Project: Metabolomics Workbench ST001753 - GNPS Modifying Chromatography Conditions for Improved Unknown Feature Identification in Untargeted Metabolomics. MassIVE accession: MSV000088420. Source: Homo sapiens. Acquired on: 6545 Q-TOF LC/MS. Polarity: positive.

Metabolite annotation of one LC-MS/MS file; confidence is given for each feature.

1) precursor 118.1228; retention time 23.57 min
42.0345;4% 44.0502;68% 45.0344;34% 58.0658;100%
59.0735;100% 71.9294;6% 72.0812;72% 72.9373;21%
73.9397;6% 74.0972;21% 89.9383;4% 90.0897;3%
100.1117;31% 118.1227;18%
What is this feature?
Composition C6H16NO+; not identified further. Likely class: Organonitrogen compounds. Estimated probability 1.00.
Peak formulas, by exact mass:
  44.0502 C2H6N+
  45.0344 C2H5O+
  58.0658 C3H8N+
  72.0812 C4H10N+
  74.0972 C4H12N+
  100.1117 C6H14N+
  118.1227 C6H16NO+ (precursor)

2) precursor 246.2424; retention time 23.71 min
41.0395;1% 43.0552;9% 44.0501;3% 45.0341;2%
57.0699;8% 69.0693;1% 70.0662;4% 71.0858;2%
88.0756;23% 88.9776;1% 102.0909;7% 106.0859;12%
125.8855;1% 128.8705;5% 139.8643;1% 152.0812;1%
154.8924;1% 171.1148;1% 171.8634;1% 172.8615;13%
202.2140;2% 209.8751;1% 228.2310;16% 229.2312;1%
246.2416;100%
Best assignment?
Composition C14H32NO2+; not identified further. Estimated probability 0.97.
Chance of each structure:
  2-[decyl(2-hydroxyethyl)amino]ethanol, CCCCCCCCCCN(CCO)CCO as [M+H]+, p=0.35
  Myristic acid, CCCCCCCCCCCCCC(=O)O as [M+NH4]+, p=0.10
  other, p=0.55
Peak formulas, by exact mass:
  41.0395 C3H5+
  43.0552 C3H7+
  44.0501 C2H6N+
  45.0341 C2H5O+
  57.0699 C4H9+
  70.0662 C4H8N+
  71.0858 C5H11+
  88.0756 C4H10NO+
  102.0909 C5H12NO+
  106.0859 C4H12NO2+
  228.2310 C14H30NO+
  246.2416 C14H32NO2+ (precursor)

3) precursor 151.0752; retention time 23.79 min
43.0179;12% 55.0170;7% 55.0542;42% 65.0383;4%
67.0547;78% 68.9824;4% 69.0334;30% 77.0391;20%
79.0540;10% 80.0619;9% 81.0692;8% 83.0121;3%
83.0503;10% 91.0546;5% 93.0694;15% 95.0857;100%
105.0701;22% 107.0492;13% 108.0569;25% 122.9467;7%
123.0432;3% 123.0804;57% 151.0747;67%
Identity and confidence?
Composition C9H11O2+; not identified further. Estimated probability 1.00.
Chance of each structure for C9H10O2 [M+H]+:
  CC1=CC(=O)C(C)=C(C)C1=O, p=0.09
  CC=Cc1ccc(C)c(=O)o1 (in silico), p=0.03
  other, p=0.88
Peak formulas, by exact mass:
  43.0179 C2H3O+
  55.0170 C3H3O+
  55.0542 C4H7+
  67.0547 C5H7+
  69.0334 C4H5O+
  77.0391 C6H5+
  79.0540 C6H7+
  81.0692 C6H9+
  83.0503 C5H7O+
  91.0546 C7H7+
  93.0694 C7H9+
  95.0857 C7H11+
  105.0701 C8H9+
  107.0492 C7H7O+
  123.0804 C8H11O+
  151.0747 C9H11O2+ (precursor)

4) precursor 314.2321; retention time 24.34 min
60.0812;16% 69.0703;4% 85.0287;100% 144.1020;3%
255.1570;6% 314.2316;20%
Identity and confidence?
[M+H]+ of CAR 10:1, C17H31NO4 (rule-based lipid annotation).
Peak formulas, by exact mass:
  60.0812 C3H10N+
  69.0703 C5H9+
  85.0287 C4H5O2+
  255.1570 C14H23O4+
  314.2316 C17H32NO4+ (precursor)

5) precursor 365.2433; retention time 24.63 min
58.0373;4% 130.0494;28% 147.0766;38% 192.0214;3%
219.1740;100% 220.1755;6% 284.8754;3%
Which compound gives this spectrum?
Likely formula C20H32N2O4 ([M+H]+, ion C20H33N2O4+). Estimated probability 0.97.
Chance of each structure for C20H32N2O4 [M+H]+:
  CC(C)(C)c1cc(CNC(CCC(N)=O)C(=O)O)cc(C(C)(C)C)c1O (in silico), p=0.22
  other, p=0.78
Peak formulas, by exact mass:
  130.0494 C5H8NO3+
  147.0766 C5H11N2O3+
  219.1740 C15H23O+

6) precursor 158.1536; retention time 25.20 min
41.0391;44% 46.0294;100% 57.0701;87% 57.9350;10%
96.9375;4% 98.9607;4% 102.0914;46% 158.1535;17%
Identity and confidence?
Likely formula C9H19NO ([M+H]+, ion C9H20NO+). Likely class: Carboxylic acids and derivatives. Estimated probability 0.99.
Peak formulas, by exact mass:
  41.0391 C3H5+
  46.0294 CH4NO+
  57.0701 C4H9+
  102.0914 C5H12NO+
  158.1535 C9H20NO+ (precursor)

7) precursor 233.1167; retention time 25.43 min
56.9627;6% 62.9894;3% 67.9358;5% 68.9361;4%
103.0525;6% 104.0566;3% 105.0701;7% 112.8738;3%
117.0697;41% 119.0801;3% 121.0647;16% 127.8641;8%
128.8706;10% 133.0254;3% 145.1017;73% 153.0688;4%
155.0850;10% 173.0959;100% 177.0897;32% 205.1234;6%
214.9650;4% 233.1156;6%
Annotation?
Composition C14H17O3+; not identified further. Estimated probability 1.00.
Peak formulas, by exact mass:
  105.0701 C8H9+
  117.0697 C9H9+
  121.0647 C8H9O+
  145.1017 C11H13+
  155.0850 C12H11+
  173.0959 C12H13O+
  177.0897 C11H13O2+
  205.1234 C13H17O2+
  233.1156 C14H17O3+ (precursor)

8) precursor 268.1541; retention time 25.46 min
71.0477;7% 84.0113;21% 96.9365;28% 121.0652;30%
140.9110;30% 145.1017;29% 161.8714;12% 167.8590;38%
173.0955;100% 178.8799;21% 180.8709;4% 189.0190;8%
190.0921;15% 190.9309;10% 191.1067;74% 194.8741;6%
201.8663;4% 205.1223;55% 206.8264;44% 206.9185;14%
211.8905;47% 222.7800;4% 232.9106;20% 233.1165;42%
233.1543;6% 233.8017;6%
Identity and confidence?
Composition C14H22NO4+; not identified further. Estimated probability 0.92.
Peak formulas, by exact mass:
  121.0652 C8H9O+
  145.1017 C11H13+
  173.0955 C12H13O+
  191.1067 C12H15O2+
  205.1223 C13H17O2+
  233.1165 C14H17O3+

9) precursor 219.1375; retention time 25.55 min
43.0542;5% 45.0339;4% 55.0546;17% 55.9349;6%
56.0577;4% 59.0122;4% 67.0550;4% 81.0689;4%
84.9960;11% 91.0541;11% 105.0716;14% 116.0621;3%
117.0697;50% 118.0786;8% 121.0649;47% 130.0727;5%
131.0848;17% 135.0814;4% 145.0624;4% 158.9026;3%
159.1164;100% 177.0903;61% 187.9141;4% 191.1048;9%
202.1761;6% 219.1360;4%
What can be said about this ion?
Composition C14H19O2+; not identified further. Estimated probability 1.00.
Peak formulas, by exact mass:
  43.0542 C3H7+
  45.0339 C2H5O+
  55.0546 C4H7+
  67.0550 C5H7+
  91.0541 C7H7+
  117.0697 C9H9+
  121.0649 C8H9O+
  131.0848 C10H11+
  159.1164 C12H15+
  177.0903 C11H13O2+
  219.1360 C14H19O2+ (precursor)

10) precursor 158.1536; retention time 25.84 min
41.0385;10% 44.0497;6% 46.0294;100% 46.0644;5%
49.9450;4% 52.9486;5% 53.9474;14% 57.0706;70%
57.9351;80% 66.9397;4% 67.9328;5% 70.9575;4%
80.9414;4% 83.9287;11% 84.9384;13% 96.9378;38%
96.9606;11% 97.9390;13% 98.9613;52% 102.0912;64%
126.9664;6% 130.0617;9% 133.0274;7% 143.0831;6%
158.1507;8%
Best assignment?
Likely formula C9H19NO ([M+H]+, ion C9H20NO+). Estimated probability 0.94.
Chance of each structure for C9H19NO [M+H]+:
  N,N-dibutylformamide, CCCCN(C=O)CCCC, p=0.11
  N,N-bis(2-methylpropyl)formamide, CC(C)CN(C=O)CC(C)C, p=0.06
  other, p=0.83
Peak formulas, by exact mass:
  41.0385 C3H5+
  44.0497 C2H6N+
  46.0294 CH4NO+
  46.0644 C2H8N+
  57.0706 C4H9+
  102.0912 C5H12NO+

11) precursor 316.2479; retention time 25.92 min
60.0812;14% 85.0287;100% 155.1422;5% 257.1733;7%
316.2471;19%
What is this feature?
CAR 10:0, C17H33NO4, [M+H]+ (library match). The spectrum gives chain length, not branching or attachment site.
Peak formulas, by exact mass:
  60.0812 C3H10N+
  85.0287 C4H5O2+
  155.1422 C10H19O+
  257.1733 C14H25O4+
  316.2471 C17H34NO4+ (precursor)

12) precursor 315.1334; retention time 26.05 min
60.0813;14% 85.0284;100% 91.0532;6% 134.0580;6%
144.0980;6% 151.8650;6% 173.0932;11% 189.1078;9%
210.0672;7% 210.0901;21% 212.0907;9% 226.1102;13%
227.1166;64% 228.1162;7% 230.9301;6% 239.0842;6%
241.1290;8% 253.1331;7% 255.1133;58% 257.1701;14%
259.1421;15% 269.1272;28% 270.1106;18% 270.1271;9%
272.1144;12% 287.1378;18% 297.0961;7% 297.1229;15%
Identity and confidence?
Likely formula C17H18N2O4 ([M+H]+, ion C17H19N2O4+). Estimated probability 0.80.
Chance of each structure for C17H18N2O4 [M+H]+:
  C=CC1=C(C)C(=O)NC1=Cc1[nH]c(C=O)c(CCC(=O)O)c1C, p=0.08
  C=CC1=C(C)C(=Cc2[nH]c(C=O)c(CCC(=O)O)c2C)NC1=O, p=0.04
  other, p=0.88
Peak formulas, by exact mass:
  60.0813 C3H10N+
  85.0284 C4H5O2+
  91.0532 C7H7+
  173.0932 C7H13N2O3+
  210.0901 C14H12NO+
  212.0907 C10H14NO4+
  227.1166 C14H15N2O+
  253.1331 C16H17N2O+
  255.1133 C15H15N2O2+
  259.1421 C15H19N2O2+
  269.1272 C16H17N2O2+
  270.1106 C16H16NO3+
  287.1378 C16H19N2O3+
  297.1229 C17H17N2O3+

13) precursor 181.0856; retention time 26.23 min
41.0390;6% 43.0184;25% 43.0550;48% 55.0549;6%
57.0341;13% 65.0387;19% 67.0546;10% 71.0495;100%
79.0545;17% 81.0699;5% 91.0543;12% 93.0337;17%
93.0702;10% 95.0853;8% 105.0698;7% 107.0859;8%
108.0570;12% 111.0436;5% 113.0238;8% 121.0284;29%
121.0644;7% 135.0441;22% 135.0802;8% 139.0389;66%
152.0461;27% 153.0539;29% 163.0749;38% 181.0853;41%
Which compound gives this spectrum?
Composition C10H13O3+; not identified further. May be an in-source fragment. Estimated probability 1.00.
Peak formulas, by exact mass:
  41.0390 C3H5+
  43.0184 C2H3O+
  43.0550 C3H7+
  55.0549 C4H7+
  57.0341 C3H5O+
  65.0387 C5H5+
  67.0546 C5H7+
  71.0495 C4H7O+
  79.0545 C6H7+
  81.0699 C6H9+
  91.0543 C7H7+
  93.0337 C6H5O+
  93.0702 C7H9+
  95.0853 C7H11+
  105.0698 C8H9+
  107.0859 C8H11+
  111.0436 C6H7O2+
  113.0238 C5H5O3+
  121.0284 C7H5O2+
  121.0644 C8H9O+
  135.0441 C8H7O2+
  135.0802 C9H11O+
  139.0389 C7H7O3+
  153.0539 C8H9O3+
  163.0749 C10H11O2+
  181.0853 C10H13O3+ (precursor)

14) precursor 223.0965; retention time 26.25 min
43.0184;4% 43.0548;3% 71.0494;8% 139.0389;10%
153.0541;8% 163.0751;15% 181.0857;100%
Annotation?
Composition C12H15O4+; not identified further. Estimated probability 1.00.
Chance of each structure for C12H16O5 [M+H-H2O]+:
  CMPF, CCCc1oc(CCC(=O)O)c(C(=O)O)c1C, p=0.30
  other, p=0.70
Peak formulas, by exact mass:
  71.0494 C4H7O+
  139.0389 C7H7O3+
  153.0541 C8H9O3+
  163.0751 C10H11O2+
  181.0857 C10H13O3+

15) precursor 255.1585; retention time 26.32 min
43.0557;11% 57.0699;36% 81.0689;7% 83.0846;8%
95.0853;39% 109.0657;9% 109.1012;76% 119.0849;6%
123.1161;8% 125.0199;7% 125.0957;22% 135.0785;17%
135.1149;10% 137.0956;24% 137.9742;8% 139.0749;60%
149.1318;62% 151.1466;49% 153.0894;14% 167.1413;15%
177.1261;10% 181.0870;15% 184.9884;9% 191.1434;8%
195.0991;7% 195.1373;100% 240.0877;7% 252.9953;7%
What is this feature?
Composition C14H23O4+; not identified further. Estimated probability 0.99.
Peak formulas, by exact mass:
  57.0699 C4H9+
  81.0689 C6H9+
  83.0846 C6H11+
  95.0853 C7H11+
  109.0657 C7H9O+
  109.1012 C8H13+
  119.0849 C9H11+
  123.1161 C9H15+
  125.0957 C8H13O+
  137.0956 C9H13O+
  139.0749 C8H11O2+
  149.1318 C11H17+
  151.1466 C11H19+
  177.1261 C12H17O+
  181.0870 C10H13O3+
  191.1434 C13H19O+
  195.1373 C12H19O2+

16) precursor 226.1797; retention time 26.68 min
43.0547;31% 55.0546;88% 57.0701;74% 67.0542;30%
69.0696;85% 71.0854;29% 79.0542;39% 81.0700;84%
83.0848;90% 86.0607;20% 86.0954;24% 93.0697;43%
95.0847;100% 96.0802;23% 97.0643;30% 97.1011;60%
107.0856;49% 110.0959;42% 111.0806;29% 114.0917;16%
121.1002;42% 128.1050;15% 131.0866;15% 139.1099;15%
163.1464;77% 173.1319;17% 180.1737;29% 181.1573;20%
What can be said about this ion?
Composition C13H24NO2+; not identified further. Estimated probability 1.00.
Peak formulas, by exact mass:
  43.0547 C3H7+
  55.0546 C4H7+
  57.0701 C4H9+
  67.0542 C5H7+
  69.0696 C5H9+
  71.0854 C5H11+
  79.0542 C6H7+
  81.0700 C6H9+
  83.0848 C6H11+
  86.0607 C4H8NO+
  86.0954 C5H12N+
  93.0697 C7H9+
  95.0847 C7H11+
  96.0802 C6H10N+
  97.0643 C6H9O+
  97.1011 C7H13+
  107.0856 C8H11+
  110.0959 C7H12N+
  111.0806 C7H11O+
  114.0917 C6H12NO+
  121.1002 C9H13+
  131.0866 C10H11+
  173.1319 C13H17+
  180.1737 C12H22N+
  181.1573 C12H21O+

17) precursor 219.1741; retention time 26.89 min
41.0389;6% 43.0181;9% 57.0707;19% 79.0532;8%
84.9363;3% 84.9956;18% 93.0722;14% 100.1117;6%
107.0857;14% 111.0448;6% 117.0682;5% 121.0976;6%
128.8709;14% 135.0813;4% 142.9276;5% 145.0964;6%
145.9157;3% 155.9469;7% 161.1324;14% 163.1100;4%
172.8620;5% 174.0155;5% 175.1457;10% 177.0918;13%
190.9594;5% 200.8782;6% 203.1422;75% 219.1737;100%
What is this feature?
Composition C15H23O+; not identified further. Estimated probability 0.95.
Peak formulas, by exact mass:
  41.0389 C3H5+
  43.0181 C2H3O+
  57.0707 C4H9+
  79.0532 C6H7+
  107.0857 C8H11+
  135.0813 C9H11O+
  161.1324 C12H17+
  203.1422 C14H19O+
  219.1737 C15H23O+ (precursor)

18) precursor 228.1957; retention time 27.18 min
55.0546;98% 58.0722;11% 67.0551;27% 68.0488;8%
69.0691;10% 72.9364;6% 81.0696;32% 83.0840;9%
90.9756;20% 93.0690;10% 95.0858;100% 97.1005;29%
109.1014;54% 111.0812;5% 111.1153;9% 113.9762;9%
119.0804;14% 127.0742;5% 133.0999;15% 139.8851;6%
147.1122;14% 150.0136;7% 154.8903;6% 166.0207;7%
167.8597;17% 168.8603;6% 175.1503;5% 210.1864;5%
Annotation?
Composition C13H26NO2+; not identified further. Estimated probability 0.98.
Peak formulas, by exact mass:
  55.0546 C4H7+
  67.0551 C5H7+
  68.0488 C4H6N+
  69.0691 C5H9+
  81.0696 C6H9+
  93.0690 C7H9+
  95.0858 C7H11+
  97.1005 C7H13+
  109.1014 C8H13+
  111.0812 C7H11O+
  127.0742 C7H11O2+
  133.0999 C10H13+
  210.1864 C13H24NO+

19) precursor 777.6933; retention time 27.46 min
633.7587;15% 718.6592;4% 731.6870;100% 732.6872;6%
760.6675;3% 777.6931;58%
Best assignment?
Composition C47H94NaO6+; not identified further. Estimated probability 0.92.
Peak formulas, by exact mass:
  731.6870 C46H92NaO4+
  777.6931 C47H94NaO6+ (precursor)

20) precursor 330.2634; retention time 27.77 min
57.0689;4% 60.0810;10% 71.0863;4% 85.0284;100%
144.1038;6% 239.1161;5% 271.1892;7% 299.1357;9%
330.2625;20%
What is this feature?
Fragments are those of a acylcarnitine. Mass fits CAR 11:0, C18H35NO4, as [M+H]+.
Peak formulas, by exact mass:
  60.0810 C3H10N+
  71.0863 C5H11+
  85.0284 C4H5O2+
  271.1892 C15H27O4+
  330.2625 C18H36NO4+ (precursor)
